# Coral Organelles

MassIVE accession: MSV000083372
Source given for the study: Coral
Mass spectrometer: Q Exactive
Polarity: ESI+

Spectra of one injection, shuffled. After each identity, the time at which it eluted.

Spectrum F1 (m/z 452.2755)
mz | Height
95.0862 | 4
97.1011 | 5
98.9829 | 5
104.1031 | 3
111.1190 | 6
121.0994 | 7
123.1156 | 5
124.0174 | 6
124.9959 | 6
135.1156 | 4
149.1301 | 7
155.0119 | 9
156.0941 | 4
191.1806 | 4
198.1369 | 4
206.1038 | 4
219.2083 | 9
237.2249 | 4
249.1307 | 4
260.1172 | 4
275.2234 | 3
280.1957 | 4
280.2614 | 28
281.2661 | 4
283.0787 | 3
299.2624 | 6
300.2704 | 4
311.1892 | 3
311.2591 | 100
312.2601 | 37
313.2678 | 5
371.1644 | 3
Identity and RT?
LPE 16:1, C21H42NO7P, [M+H]+; lysophosphatidylethanolamine by its class-specific fragments. Double-bond position and branching are not determined. Retention time: 5.6 min.
Assigned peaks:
- 311.2591 C19H35O3+ loss of C2H8NO4P
- 97.1011 C7H13+

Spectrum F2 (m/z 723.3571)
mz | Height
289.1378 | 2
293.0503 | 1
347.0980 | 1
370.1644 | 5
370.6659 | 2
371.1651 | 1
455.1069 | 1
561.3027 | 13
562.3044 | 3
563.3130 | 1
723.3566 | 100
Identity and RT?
C35H56NaO14+; most likely C35H56O14 as [M+Na]+. No structure assigned. Retention time: 5.5 min.
Assigned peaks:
- 723.3566 C35H56NaO14+ (precursor)
- 561.3027 C29H46NaO9+ loss of C6H10O5
- 347.0980 C14H19O10+
- 293.0503 C10H13O10+

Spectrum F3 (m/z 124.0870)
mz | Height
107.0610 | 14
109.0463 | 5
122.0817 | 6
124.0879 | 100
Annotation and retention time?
C6H10N3+; most likely C6H9N3 as [M+H]+. No structure assigned. Retention time: 12.2 min.
Structure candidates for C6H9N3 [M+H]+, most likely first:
- benzene-1,3,5-triamine, Nc1cc(N)cc(N)c1, p=0.31
- benzene-1,2,4-triamine, Nc1ccc(N)c(N)c1, p=0.18
- something else, p=0.51
Assigned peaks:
- 107.0610 C6H7N2+ loss of NH3

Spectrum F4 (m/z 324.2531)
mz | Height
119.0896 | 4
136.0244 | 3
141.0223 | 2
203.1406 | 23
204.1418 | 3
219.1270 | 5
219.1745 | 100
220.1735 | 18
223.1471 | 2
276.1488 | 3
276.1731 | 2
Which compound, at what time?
Ion formula C19H34NO3+; adduct and structure open. Retention time: 4.1 min.
Assigned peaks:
- 219.1745 C15H23O+ loss of C4H11NO2

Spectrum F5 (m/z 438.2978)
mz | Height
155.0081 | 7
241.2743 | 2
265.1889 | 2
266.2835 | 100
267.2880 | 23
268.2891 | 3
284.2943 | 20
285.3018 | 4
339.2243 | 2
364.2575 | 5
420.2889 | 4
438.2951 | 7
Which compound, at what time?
C21H45NO6P+; most likely C21H44NO6P as [M+H]+. No structure assigned. Likely class: Glycerophospholipids. Retention time: 6.1 min.
Assigned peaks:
- 438.2951 C21H45NO6P+ (precursor)
- 284.2943 C18H38NO+ loss of C3H7O5P
- 266.2835 C18H36N+ loss of C3H9O6P

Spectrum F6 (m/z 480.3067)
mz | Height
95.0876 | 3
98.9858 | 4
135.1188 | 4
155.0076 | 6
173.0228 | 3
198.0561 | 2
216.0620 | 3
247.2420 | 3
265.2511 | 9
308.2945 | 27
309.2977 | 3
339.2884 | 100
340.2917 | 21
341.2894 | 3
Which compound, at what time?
Level 3: LPE 18:1 | C23H46NO7P | [M+H]+. The chain is known only by its carbons and double bonds. Retention time: 6.1 min.
Assigned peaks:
- 339.2884 C21H39O3+ loss of C2H8NO4P
- 308.2945 C20H38NO+ loss of C3H9O6P

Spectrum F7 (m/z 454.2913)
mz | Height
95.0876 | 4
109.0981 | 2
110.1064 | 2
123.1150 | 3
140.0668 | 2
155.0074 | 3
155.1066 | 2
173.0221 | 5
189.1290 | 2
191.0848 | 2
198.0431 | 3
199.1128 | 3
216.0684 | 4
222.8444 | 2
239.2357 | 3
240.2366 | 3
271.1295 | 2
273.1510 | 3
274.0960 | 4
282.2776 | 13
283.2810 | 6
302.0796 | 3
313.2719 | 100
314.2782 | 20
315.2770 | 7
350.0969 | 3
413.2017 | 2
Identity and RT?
LPE 16:0, C21H44NO7P, [M+H]+; lysophosphatidylethanolamine by its class-specific fragments. Branching and the place of the chain on the backbone are not determined. Retention time: 6.0 min.
Assigned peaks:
- 173.0221 C3H10O6P+

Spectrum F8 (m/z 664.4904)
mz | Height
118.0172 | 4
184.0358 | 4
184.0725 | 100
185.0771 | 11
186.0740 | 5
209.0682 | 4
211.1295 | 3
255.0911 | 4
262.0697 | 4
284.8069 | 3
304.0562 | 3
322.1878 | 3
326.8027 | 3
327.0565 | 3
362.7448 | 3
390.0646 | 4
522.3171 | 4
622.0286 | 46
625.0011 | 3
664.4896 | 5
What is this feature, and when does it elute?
Level 3: PC 27:0 | C35H70NO8P | [M+H]+. Retention time: 7.5 min.
Assigned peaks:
- 664.4896 C35H71NO8P+ (precursor)
- 184.0725 C5H15NO4P+
